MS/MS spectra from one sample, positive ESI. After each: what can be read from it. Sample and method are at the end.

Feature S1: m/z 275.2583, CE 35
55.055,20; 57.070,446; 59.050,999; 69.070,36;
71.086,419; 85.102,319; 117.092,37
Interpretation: Fragment formulas: 85.102 C6H13+, 71.086 C5H11+, 59.050 C3H7O+, 57.070 C4H9+. C16H35O3+; most likely C16H34O3 as [M+H]+. No structure assigned. Retention 12.7 min.
Candidates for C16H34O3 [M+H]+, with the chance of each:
- 1-(1-decoxypropan-2-yloxy)propan-2-ol, CCCCCCCCCCOCC(C)OCC(C)O: 0.11
- CC(C)CCCC(C)CCOCC(C)OCC(C)O (in silico): 0.08
- other: 0.81

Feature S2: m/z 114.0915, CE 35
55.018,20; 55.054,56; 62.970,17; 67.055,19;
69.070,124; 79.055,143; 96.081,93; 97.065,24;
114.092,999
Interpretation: Main product ions: 97.065 C6H9O+, 96.081 C6H10N+, 79.055 C6H7+, 69.070 C5H9+, 55.054 C4H7+, 55.018 C3H3O+. Composition C6H12NO+; not identified further. Retention 12.7 min.

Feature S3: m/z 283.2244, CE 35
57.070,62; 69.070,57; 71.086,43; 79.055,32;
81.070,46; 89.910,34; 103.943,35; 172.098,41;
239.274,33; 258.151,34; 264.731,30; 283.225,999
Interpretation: C15H32NaO3+; most likely C15H32O3 as [M+Na]+. No structure assigned. Likely class: Organooxygen compounds. Another ion of the same compound would help confirm this. Retention 12.7 min.

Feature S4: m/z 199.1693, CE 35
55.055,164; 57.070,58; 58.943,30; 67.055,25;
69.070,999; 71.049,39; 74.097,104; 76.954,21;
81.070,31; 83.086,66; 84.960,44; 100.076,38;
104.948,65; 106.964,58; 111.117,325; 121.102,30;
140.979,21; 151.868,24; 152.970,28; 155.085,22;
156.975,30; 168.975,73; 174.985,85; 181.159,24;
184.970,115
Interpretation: Main product ions: 111.117 C8H15+, 83.086 C6H11+, 69.070 C5H9+, 55.055 C4H7+. Composition C12H23O2+; not identified further. Retention 12.7 min.

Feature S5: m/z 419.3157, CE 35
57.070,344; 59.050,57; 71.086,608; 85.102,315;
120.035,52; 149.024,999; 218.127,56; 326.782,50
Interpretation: Fragments: 149.024 C8H5O3+, 85.102 C6H13+, 71.086 C5H11+, 57.070 C4H9+. Level 4: C26H42O4 | [M+H]+. Retention 12.7 min.

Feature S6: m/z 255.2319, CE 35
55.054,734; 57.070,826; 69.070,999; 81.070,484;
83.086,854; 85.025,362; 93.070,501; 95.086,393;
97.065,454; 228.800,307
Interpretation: Assigned ions: 93.070 C7H9+, 83.086 C6H11+, 81.070 C6H9+, 69.070 C5H9+, 57.070 C4H9+, 55.054 C4H7+. Composition C16H31O2+; not identified further. Retention 12.7 min.

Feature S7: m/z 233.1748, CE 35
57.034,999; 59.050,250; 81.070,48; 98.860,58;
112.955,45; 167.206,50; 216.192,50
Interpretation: Peaks explained: 59.050 C3H7O+, 57.034 C3H5O+. Composition C12H25O4+; not identified further. Retention 12.7 min.
Candidates, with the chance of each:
- C=CCOCC(C)OCC(C)OCC(C)O as [M+H]+: 0.05
- Tetrapropylene glycol, CC(O)COC(C)COC(C)COC(C)CO as [M+H-H2O]+: 0.05
- other: 0.90

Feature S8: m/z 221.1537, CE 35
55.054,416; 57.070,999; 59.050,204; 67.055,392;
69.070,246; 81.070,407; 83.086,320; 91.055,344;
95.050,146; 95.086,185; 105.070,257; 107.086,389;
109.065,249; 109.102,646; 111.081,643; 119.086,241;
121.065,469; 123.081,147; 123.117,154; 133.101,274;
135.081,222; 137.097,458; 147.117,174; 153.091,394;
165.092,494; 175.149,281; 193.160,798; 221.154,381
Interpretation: Fragments: 193.160 C13H21O+, 57.070 C4H9+. Composition C14H21O2+; not identified further. Retention 12.7 min.

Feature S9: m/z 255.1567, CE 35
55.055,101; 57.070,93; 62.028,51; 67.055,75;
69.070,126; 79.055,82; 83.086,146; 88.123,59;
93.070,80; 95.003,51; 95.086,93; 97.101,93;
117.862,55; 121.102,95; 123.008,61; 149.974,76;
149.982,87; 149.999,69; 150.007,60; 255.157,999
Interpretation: Composition C12H24NaO4+; not identified further. Another ion of the same compound would help confirm this. Retention 12.7 min.

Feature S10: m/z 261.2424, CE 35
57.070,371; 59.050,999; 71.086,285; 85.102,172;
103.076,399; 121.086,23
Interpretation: Peaks explained: 103.076 C5H11O2+, 85.102 C6H13+, 71.086 C5H11+, 59.050 C3H7O+, 57.070 C4H9+. C15H33O3+; most likely C15H32O3 as [M+H]+. No structure assigned. Retention 12.7 min.
Candidates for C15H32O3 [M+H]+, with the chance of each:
- 1-[2-(2-methoxyethoxy)ethoxy]decane, CCCCCCCCCCOCCOCCOC: 0.45
- other: 0.55

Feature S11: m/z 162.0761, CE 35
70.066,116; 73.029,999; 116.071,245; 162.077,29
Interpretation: Fragments: 116.071 C5H10NO2+, 73.029 C3H5O2+, 70.066 C4H8N+. Composition C6H12NO4+; not identified further. Retention 12.7 min.

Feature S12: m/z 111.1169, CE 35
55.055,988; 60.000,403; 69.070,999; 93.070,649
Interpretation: Main product ions: 69.070 C5H9+, 55.055 C4H7+. Composition C8H15+; not identified further. Retention 12.7 min.

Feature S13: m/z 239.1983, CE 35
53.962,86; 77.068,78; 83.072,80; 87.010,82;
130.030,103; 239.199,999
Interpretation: Unknown. Retention 12.7 min.

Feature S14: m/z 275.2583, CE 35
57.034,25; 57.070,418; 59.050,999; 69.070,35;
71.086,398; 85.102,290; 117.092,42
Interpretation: Assigned ions: 117.092 C6H13O2+, 85.102 C6H13+, 71.086 C5H11+, 59.050 C3H7O+, 57.070 C4H9+. C16H35O3+; most likely C16H34O3 as [M+H]+. No structure assigned. Retention 12.8 min.
Candidates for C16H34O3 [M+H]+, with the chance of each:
- 1-(1-decoxypropan-2-yloxy)propan-2-ol, CCCCCCCCCCOCC(C)OCC(C)O: 0.11
- CC(C)CCCC(C)CCOCC(C)OCC(C)O (in silico): 0.08
- other: 0.81

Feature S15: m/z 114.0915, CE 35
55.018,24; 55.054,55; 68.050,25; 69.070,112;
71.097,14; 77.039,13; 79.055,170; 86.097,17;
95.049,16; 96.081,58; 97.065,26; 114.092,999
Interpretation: Composition C6H12NO+; not identified further. Retention 12.8 min.

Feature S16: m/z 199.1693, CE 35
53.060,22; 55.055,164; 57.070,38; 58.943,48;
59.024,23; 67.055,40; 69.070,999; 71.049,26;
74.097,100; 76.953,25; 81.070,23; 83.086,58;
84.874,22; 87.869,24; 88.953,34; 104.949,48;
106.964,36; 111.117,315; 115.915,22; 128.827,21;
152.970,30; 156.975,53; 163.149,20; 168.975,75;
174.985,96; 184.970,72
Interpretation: Assigned ions: 111.117 C8H15+, 83.086 C6H11+, 69.070 C5H9+, 55.055 C4H7+. Composition C12H23O2+; not identified further. Retention 12.8 min.

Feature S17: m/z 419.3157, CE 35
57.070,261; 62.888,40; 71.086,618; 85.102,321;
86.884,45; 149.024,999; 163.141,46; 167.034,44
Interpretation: Assigned ions: 167.034 C8H7O4+, 149.024 C8H5O3+, 85.102 C6H13+, 71.086 C5H11+, 57.070 C4H9+. Best formula C26H42O4 as [M+H]+; not identified further. Retention 12.8 min.

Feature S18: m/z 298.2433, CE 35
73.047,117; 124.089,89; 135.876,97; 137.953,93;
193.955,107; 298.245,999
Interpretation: Not annotated. Retention 12.8 min.

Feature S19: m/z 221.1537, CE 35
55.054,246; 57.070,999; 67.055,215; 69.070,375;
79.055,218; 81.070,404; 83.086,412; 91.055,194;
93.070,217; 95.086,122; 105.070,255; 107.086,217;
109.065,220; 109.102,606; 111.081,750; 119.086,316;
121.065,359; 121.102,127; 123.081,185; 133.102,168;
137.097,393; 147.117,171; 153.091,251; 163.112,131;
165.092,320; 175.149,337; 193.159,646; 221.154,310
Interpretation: Fragment formulas: 193.159 C13H21O+, 111.081 C7H11O+, 57.070 C4H9+. Composition C14H21O2+; not identified further. Retention 12.8 min.

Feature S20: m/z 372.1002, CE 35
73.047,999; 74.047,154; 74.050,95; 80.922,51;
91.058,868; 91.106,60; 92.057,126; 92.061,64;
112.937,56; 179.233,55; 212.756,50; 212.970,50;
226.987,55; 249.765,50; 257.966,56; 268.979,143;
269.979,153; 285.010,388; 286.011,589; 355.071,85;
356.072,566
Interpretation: Not annotated. Retention 12.8 min.

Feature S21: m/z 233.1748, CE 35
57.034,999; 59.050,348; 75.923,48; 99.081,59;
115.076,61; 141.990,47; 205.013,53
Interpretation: Main product ions: 115.076 C6H11O2+, 99.081 C6H11O+, 59.050 C3H7O+, 57.034 C3H5O+. Composition C12H25O4+; not identified further. Retention 12.8 min.
Candidates, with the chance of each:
- C=CCOCC(C)OCC(C)OCC(C)O as [M+H]+: 0.15
- Tetrapropylene glycol, CC(O)COC(C)COC(C)COC(C)CO as [M+H-H2O]+: 0.05
- other: 0.80

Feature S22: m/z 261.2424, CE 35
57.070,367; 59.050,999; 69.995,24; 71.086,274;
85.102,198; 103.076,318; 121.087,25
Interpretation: Fragments: 103.076 C5H11O2+, 71.086 C5H11+, 59.050 C3H7O+, 57.070 C4H9+. C15H33O3+; most likely C15H32O3 as [M+H]+. No structure assigned. Retention 12.8 min.
Candidates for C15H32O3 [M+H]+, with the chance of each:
- 1-[2-(2-methoxyethoxy)ethoxy]decane, CCCCCCCCCCOCCOCCOC: 0.45
- other: 0.55

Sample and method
Species: Vibrio cholerae
MS platform: Thermo Fusion Orbitrap
Method: rp pos
Strain: N16961 background
Material: bacterial cells
Sample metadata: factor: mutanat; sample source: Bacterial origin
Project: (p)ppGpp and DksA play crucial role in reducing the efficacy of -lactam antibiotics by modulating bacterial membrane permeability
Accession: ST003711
